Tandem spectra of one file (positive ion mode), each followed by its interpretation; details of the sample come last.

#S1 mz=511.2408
    70.065 / 77 "C4H8N+"
    72.081 / 49 "C4H10N+"
    74.060 / 57 "C3H8NO+"
    84.081 / 78 "C5H10N+"
    86.096 / 98 "C5H12N+"
    91.892 / 70
    129.066 / 91 "C5H9N2O2+"
    129.102 / 42 "C6H13N2O+"
    136.076 / 999 "C8H10NO+"
    137.079 / 109
    171.077 / 67 "C7H11N2O3+"
    217.082 / 131 "C8H13N2O5+"
    251.103 / 42 "C12H15N2O4+"
    295.165 / 193 "C15H23N2O4+"
Assignment: Ion C23H35N4O9+, likely [M+H]+ of C23H34N4O9; structure open. (p = 0.93). Observed at 153 s.
Chance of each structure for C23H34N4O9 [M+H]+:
  CC(C)CC(NC(=O)C(Cc1ccc(O)cc1)NC(=O)C(CC(=O)O)NC(=O)C(N)C(C)O)C(=O)O (in silico), p=0.06
  CCC(C)C(NC(=O)C(Cc1ccc(O)cc1)NC(=O)C(CC(=O)O)NC(=O)C(N)C(C)O)C(=O)O (in silico), p=0.06
  something else, p=0.88

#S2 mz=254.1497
    84.960 / 51
    87.044 / 129 "C4H7O2+"
    89.060 / 65
    148.112 / 73 "C10H14N+"
    158.928 / 52
    167.118 / 78 "C9H15N2O+"
    194.129 / 106 "C10H16N3O+"
    195.113 / 999 "C10H15N2O2+"
    196.116 / 71
    212.139 / 131 "C10H18N3O2+"
    213.923 / 93
    232.923 / 67
    239.148 / 81
    254.149 / 409 "C12H20N3O3+ (precursor)"
Assignment: Ion C12H20N3O3+, likely [M+H]+ of C12H19N3O3; structure open. (p = 0.92). Observed at 49 s.
Chance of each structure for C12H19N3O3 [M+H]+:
  CC(=O)NCCCC1NC(=O)C2CCCN2C1=O (in silico), p=0.22
  something else, p=0.78

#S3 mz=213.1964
    55.055 / 113 "C4H7+"
    61.040 / 117
    69.070 / 185 "C5H9+"
    71.086 / 40 "C5H11+"
    73.040 / 593 "C2H5N2O+"
    83.086 / 195 "C6H11+"
    88.076 / 113 "C4H10NO+"
    91.892 / 38
    95.086 / 69 "C7H11+"
    97.101 / 165 "C7H13+"
    170.190 / 623 "C11H24N+"
    171.194 / 63
    196.170 / 41 "C12H22NO+"
    213.196 / 999 "C12H25N2O+ (precursor)"
Assignment: Ion C12H25N2O+, likely [M+H]+ of C12H24N2O; structure open. (p = 0.93). Observed at 237 s.
Chance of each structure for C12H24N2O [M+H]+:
  C=CCCCCCCCCCNC(N)=O (in silico), p=0.20
  5-nonyl-4,5-dihydro-1,3-oxazol-2-amine, CCCCCCCCCC1CN=C(N)O1, p=0.05
  something else, p=0.75

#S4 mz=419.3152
    57.070 / 371 "C4H9+"
    71.086 / 999 "C5H11+"
    72.089 / 50
    85.101 / 584 "C6H13+"
    149.023 / 507 "C8H5O3+"
    150.027 / 38
    167.034 / 61 "C8H7O4+"
Assignment: Formula only (level 4): C26H42O4, [M+H]+. Observed at 459 s.

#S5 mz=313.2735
    57.034 / 182 "C3H5O+"
    57.070 / 486 "C4H9+"
    69.070 / 207 "C5H9+"
    71.086 / 336 "C5H11+"
    81.070 / 251 "C6H9+"
    83.086 / 143 "C6H11+"
    85.101 / 199 "C6H13+"
    90.977 / 371
    91.891 / 210
    95.086 / 352 "C7H11+"
    109.101 / 134 "C8H13+"
    184.889 / 208
    257.247 / 99 "C16H33O2+"
    313.273 / 999 "C19H37O3+ (precursor)"
Assignment: The ion is C19H37O3+. (p = 1.00). Observed at 390 s.

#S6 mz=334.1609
    72.081 / 281 "C4H10N+"
    74.060 / 170 "C3H8NO+"
    84.081 / 199 "C5H10N+"
    86.096 / 490 "C5H12N+"
    118.086 / 134 "C5H12NO2+"
    126.055 / 144 "C6H8NO2+"
    144.066 / 296 "C6H10NO3+"
    171.076 / 203 "C7H11N2O3+"
    173.129 / 118 "C8H17N2O2+"
    189.087 / 313 "C7H13N2O4+"
    201.124 / 999 "C9H17N2O3+"
    202.127 / 118
    217.082 / 251 "C8H13N2O5+"
    219.080 / 107
Assignment: Ion C13H24N3O7+, likely [M+H]+ of C13H23N3O7; structure open. (p = 0.96). Observed at 27 s.

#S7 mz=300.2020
    70.065 / 92
    86.097 / 333
    89.060 / 999 "C4H9O2+"
    90.063 / 64
    91.890 / 83
    116.071 / 67
    130.065 / 121
    133.086 / 491 "C6H13O3+"
    157.133 / 129
    177.112 / 165
    222.164 / 62
    239.147 / 56
    283.175 / 403 "C12H27O7+"
    284.180 / 65
Assignment: The ion is C12H30NO7+. (p = 1.00). Observed at 131 s.

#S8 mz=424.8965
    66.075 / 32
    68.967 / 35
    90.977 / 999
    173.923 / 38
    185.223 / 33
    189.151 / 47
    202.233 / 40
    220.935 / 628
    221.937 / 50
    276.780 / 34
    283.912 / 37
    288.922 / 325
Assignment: Unassigned. Observed at 238 s.

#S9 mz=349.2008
    57.070 / 329 "C4H9+"
    71.086 / 451 "C5H11+"
    82.945 / 162
    85.101 / 167 "C6H13+"
    89.060 / 635
    90.977 / 691
    106.124 / 69
    110.078 / 63
    149.023 / 999 "C8H5O3+"
    150.027 / 135
    151.096 / 534 "C6H15O4+"
    219.065 / 97 "C12H11O4+"
    304.260 / 101
    319.304 / 74
Assignment: Ion C20H29O5+, likely [M+H]+ of C20H28O5; structure open. (p = 0.96). Observed at 365 s.

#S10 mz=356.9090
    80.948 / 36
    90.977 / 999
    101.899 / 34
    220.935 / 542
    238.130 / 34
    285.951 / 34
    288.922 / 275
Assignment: Unassigned. Observed at 272 s.

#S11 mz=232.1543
    60.081 / 139 "C3H10N+"
    69.070 / 49 "C5H9+"
    74.060 / 75 "C3H8NO+"
    85.028 / 999 "C4H5O2+"
    86.032 / 37
    86.096 / 867 "C5H12N+"
    87.100 / 102
    173.081 / 147 "C8H13O4+"
    232.154 / 452 "C11H22NO4+ (precursor)"
Assignment: CAR 4:0, C11H21NO4, [M+H]+; acylcarnitine by its class-specific fragments. Observed at 44 s.

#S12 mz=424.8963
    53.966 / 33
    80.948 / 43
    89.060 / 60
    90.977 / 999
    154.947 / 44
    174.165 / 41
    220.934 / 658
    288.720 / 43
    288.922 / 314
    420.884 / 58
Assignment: Not annotated. Observed at 302 s.

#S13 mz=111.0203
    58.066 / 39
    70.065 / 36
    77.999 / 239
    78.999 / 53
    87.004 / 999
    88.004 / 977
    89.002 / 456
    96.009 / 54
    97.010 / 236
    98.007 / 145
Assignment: Unassigned. Observed at 374 s.

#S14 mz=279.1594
    57.070 / 106 "C4H9+"
    90.977 / 679
    144.998 / 94
    146.060 / 63
    149.023 / 999 "C8H5O3+"
    150.027 / 155
    218.961 / 79
    225.102 / 140
    239.119 / 82
Assignment: Ion C16H23O4+, likely [M+H]+ of C16H22O4; structure open. (p = 0.95). Observed at 449 s.
Chance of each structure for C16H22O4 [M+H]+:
  Dibutyl phthalate, CCCCOC(=O)c1ccccc1C(=O)OCCCC, p=0.30
  Diisobutyl phthalate, CC(C)COC(=O)c1ccccc1C(=O)OCC(C)C, p=0.04
  something else, p=0.66

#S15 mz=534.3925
    60.081 / 67 "C3H10N+"
    64.978 / 75
    65.093 / 40
    68.072 / 58
    86.097 / 98 "C5H12N+"
    90.977 / 54
    103.063 / 47
    104.107 / 999 "C5H14NO+"
    105.111 / 40
    151.122 / 44
    184.074 / 166 "C5H15NO4P+"
    188.144 / 41 "C13H18N+"
    194.936 / 65
    262.922 / 155
Assignment: The ion is C28H57NO6P+. Class: Glycerophospholipids. (p = 0.99). Observed at 343 s.

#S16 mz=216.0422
    70.065 / 70
    72.081 / 392
    116.071 / 598
    117.074 / 58
    134.061 / 37 "C8H8NO+"
    135.068 / 42
    153.010 / 87 "C8H6ClO+"
    157.005 / 171 "C7H6ClO2+"
    170.037 / 999 "C8H9ClNO+"
    171.040 / 110
    172.034 / 140
    181.005 / 106 "C9H6ClO2+"
    199.016 / 217 "C9H8ClO3+"
    216.042 / 57 "C9H11ClNO3+ (precursor)"
Assignment: Tentative: 3-Chlorotyrosine (C9H10ClNO3, [M+H]+), c1(O)ccc(CC(N)C(=O)O)cc1Cl, or a close isomer. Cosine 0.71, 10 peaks. Observed at 33 s.

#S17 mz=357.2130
    70.065 / 106 "C4H8N+"
    72.081 / 59 "C4H10N+"
    84.044 / 57 "C4H6NO+"
    84.081 / 233 "C5H10N+"
    86.097 / 76 "C5H12N+"
    90.977 / 121
    116.071 / 120 "C5H10NO2+"
    129.102 / 999 "C6H13N2O+"
    130.106 / 101
    220.935 / 124
    222.124 / 59 "C11H16N3O2+"
    240.134 / 181 "C11H18N3O3+"
    258.145 / 90 "C11H20N3O4+"
    357.214 / 223 "C16H29N4O5+ (precursor)"
Assignment: The ion is C16H29N4O5+. (p = 0.97). Observed at 39 s.
Chance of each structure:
  Glu-Lys-Val, CC(C)C(NC(=O)C(CCCCN)NC(=O)C(N)CCC(=O)O)C(=O)O as [M+H-H2O]+, p=0.17
  CC(C)C(NC(=O)C(CCCCN)NC(=O)C1CCC(=O)N1)C(=O)O as [M+H]+ (in silico), p=0.11
  something else, p=0.72

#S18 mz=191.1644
    57.070 / 221 "C4H9+"
    59.050 / 999 "C3H7O+"
    60.053 / 32
    82.014 / 48
    100.024 / 69
    105.963 / 275
    107.960 / 70
    110.009 / 194
    123.965 / 32
    128.019 / 704
    129.020 / 44
    146.030 / 63
    149.953 / 92
    151.950 / 32
Assignment: Ion C10H23O3+, likely [M+H]+ of C10H22O3; structure open. Class: Organooxygen compounds. (p = 0.90). Observed at 219 s.
Chance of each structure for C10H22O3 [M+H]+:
  1-(1-butoxypropan-2-yloxy)propan-2-ol, CCCCOCC(C)OCC(C)O, p=0.27
  2-(2-butoxypropoxy)propan-1-ol, CCCCOC(C)COC(C)CO, p=0.05
  3-(3-butoxypropoxy)propan-1-ol, CCCCOCCCOCCCO (in silico), p=0.03
  1-(2-butoxypropoxy)propan-2-ol, CCCCOC(C)COCC(C)O, p=0.03
  something else, p=0.62

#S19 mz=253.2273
    69.070 / 23 "C5H9+"
    73.040 / 142 "C2H5N2O+"
    81.070 / 32 "C6H9+"
    83.086 / 26 "C6H11+"
    87.044 / 46
    90.977 / 28
    91.891 / 23
    95.085 / 45 "C7H11+"
    109.101 / 52 "C8H13+"
    123.117 / 37 "C9H15+"
    161.133 / 22 "C12H17+"
    183.149 / 30 "C10H19N2O+"
    193.195 / 64 "C14H25+"
    253.227 / 999 "C15H29N2O+ (precursor)"
Assignment: The ion is C15H29N2O+. (p = 0.97). Observed at 297 s.

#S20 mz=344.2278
    70.065 / 127
    72.081 / 999
    86.097 / 315
    89.060 / 706 "C4H9O2+"
    116.071 / 186
    133.086 / 440 "C6H13O3+"
    147.976 / 46
    169.098 / 65
    177.112 / 121 "C8H17O4+"
    186.124 / 58
    187.108 / 196
    214.119 / 133
    265.045 / 56
    327.201 / 250 "C14H31O8+"
Assignment: The ion is C14H34NO8+. Class: Organooxygen compounds. (p = 1.00). Observed at 131 s.

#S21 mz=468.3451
    89.060 / 999
    90.063 / 42
    98.984 / 30
    128.954 / 33
    133.086 / 557
    134.089 / 37
    155.010 / 45 "C3H8O5P+"
    177.112 / 105
    195.123 / 36
    283.175 / 404
    284.178 / 57
    295.319 / 33
Assignment: The ion is C23H51NO6P+. (p = 1.00). Observed at 355 s.

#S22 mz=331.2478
    81.070 / 248 "C6H9+"
    85.101 / 282 "C6H13+"
    91.891 / 318
    93.070 / 180 "C7H9+"
    95.085 / 421 "C7H11+"
    97.065 / 199 "C6H9O+"
    113.096 / 266 "C7H13O+"
    121.101 / 441 "C9H13+"
    128.954 / 355
    139.112 / 243 "C9H15O+"
    203.128 / 193 "C10H19O4+"
    277.216 / 488 "C18H29O2+"
    295.227 / 999 "C18H31O3+"
    296.230 / 183
Assignment: Ion C18H35O5+, likely [M+H]+ of C18H34O5; structure open. (p = 0.95). Observed at 246 s.

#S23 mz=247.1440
    60.081 / 640 "C3H10N+ protonated trimethylamine"
    84.960 / 126
    86.096 / 180 "C5H12N+"
    88.022 / 171
    124.087 / 52
    132.102 / 90 "C6H14NO2+"
    146.060 / 382 "C9H8NO+"
    188.071 / 999 "C11H10NO2+ from *C(Cc1c[nH]c2ccccc12)C(=O)O"
    189.074 / 153
    192.911 / 55
    201.106 / 75
    206.916 / 51
    224.927 / 265
    229.064 / 52
Assignment: Best structure, with high confidence: Hypaphorine, C[N+](C)(C)C(Cc1c[nH]c2ccccc12)C(=O)O (C14H19N2O2, [M]+). (p = 0.94). Observed at 101 s.
Chance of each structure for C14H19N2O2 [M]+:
  Hypaphorine, C[N+](C)(C)C(Cc1c[nH]c2ccccc12)C(=O)O, p=0.94
  something else, p=0.06

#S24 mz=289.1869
    70.065 / 240 "C4H8N+"
    86.096 / 593 "C5H12N+"
    90.977 / 191
    113.071 / 539 "C5H9N2O+"
    115.087 / 209 "C5H11N2O+"
    132.102 / 304 "C6H14NO2+"
    141.066 / 179 "C6H9N2O2+"
    209.128 / 225 "C11H17N2O2+"
    215.048 / 157
    226.155 / 163 "C11H20N3O2+"
    255.134 / 425
    256.137 / 85
    272.160 / 999 "C12H22N3O4+"
    273.164 / 125
Assignment: Ion C12H25N4O4+, likely [M+H]+ of C12H24N4O4; structure open. (p = 0.97). Observed at 38 s.
Chance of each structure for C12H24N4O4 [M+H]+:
  CCC(C)C(NC(=O)C(N)CCCNC(N)=O)C(=O)O (in silico), p=0.08
  CC(C)CC(NC(=O)C(N)CCCNC(N)=O)C(=O)O (in silico), p=0.05
  something else, p=0.87

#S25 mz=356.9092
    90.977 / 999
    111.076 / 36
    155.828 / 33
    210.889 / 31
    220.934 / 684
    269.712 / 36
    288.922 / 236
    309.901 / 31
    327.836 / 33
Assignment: Unassigned. Observed at 236 s.

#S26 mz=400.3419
    60.081 / 149 "C3H10N+"
    85.028 / 999 "C4H5O2+"
    86.032 / 31
    128.954 / 62
    341.269 / 44 "C20H37O4+"
    400.342 / 329 "C23H46NO4+ (precursor)"
Assignment: Fragments are those of a acylcarnitine. Mass fits CAR 16:0, C23H45NO4, as [M+H]+. Observed at 325 s.

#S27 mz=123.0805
    56.965 / 210
    61.008 / 59
    64.928 / 35
    70.013 / 382
    79.018 / 999 "C5H3O+"
    80.034 / 32
    81.014 / 32
    82.014 / 35
    83.060 / 32
    88.023 / 267
    96.044 / 31
    100.024 / 70
    105.070 / 48 "C8H9+"
    123.080 / 306 "C8H11O+ (precursor)"
Assignment: Ion C8H11O+, likely [M+H]+ of C8H10O; structure open. (p = 0.97). Observed at 205 s.

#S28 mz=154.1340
    59.061 / 144 "C2H7N2+"
    69.045 / 187 "C3H5N2+"
    70.065 / 207 "C4H8N+"
    85.076 / 157 "C4H9N2+"
    95.060 / 325 "C5H7N2+"
    97.076 / 227 "C5H9N2+"
    109.076 / 229 "C6H9N2+"
    110.071 / 658 "C5H8N3+"
    111.092 / 391 "C6H11N2+"
    112.087 / 999 "C5H10N3+"
    114.103 / 184 "C5H12N3+"
    136.087 / 292
    138.103 / 275 "C7H12N3+"
    154.134 / 140 "C8H16N3+ (precursor)"
Assignment: Ion C8H16N3+, likely [M+H]+ of C8H15N3; structure open. (p = 0.84). Observed at 487 s.

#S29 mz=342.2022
    72.081 / 801 "C4H10N+"
    84.044 / 184 "C4H6NO+"
    86.096 / 999 "C5H12N+"
    87.044 / 148 "C4H7O2+"
    89.060 / 256 "C4H9O2+"
    90.977 / 131
    91.891 / 111
    116.071 / 129 "C5H10NO2+"
    118.086 / 696 "C5H12NO2+"
    129.066 / 73 "C5H9N2O2+"
    132.102 / 636 "C6H14NO2+"
    133.086 / 146 "C6H13O3+"
    183.113 / 374 "C9H15N2O2+"
    197.129 / 360 "C10H17N2O2+"
Assignment: The ion is C16H28N3O5+. (p = 1.00). Observed at 165 s.
Chance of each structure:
  Glu-Ile-Val, CCC(C)C(NC(=O)C(N)CCC(=O)O)C(=O)NC(C(=O)O)C(C)C as [M+H-H2O]+, p=0.11
  CCC(C)C(NC(=O)C1CCC(=O)N1)C(=O)NC(C(=O)O)C(C)C as [M+H]+ (in silico), p=0.09
  something else, p=0.80

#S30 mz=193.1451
    83.060 / 446 "C4H7N2+"
    109.076 / 381 "C6H9N2+"
    110.071 / 693 "C5H8N3+"
    111.092 / 463 "C6H11N2+"
    112.087 / 745 "C5H10N3+"
    125.082 / 363 "C5H9N4+"
    135.117 / 631
    136.087 / 999 "C7H10N3+"
    149.082 / 440 "C7H9N4+"
    150.103 / 430 "C8H12N3+"
    151.098 / 891 "C7H11N4+"
    175.098 / 473
    177.114 / 507
    193.145 / 512 "C10H17N4+ (precursor)"
Assignment: The ion is C10H17N4+. Another ion of the same compound would help confirm this. (p = 0.91). Observed at 486 s.

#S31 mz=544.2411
    86.096 / 374 "C5H12N+"
    90.977 / 68
    130.065 / 136 "C9H8N+"
    132.102 / 75 "C6H14NO2+"
    159.092 / 999 "C10H11N2+"
    160.095 / 105
    170.060 / 63 "C11H8NO+"
    187.087 / 249 "C11H11N2O+"
    284.103 / 55 "C15H14N3O3+"
    301.154 / 88 "C17H21N2O3+"
    302.158 / 51
    318.181 / 80 "C17H24N3O3+"
    395.135 / 65 "C20H19N4O5+"
    413.145 / 76 "C20H21N4O6+"
Assignment: Ion C26H34N5O8+, likely [M+H]+ of C26H33N5O8; structure open. (p = 0.96). Observed at 197 s.

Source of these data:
Organism: Homo sapiens
MS platform: Q Exactive
Preparation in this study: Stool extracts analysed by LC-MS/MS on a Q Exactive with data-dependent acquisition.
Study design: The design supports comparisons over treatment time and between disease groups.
This injection: material: feces; clinical group: ulcerative colitis; time: week 0
Project: Untargeted Metabolomics Samples UCSD
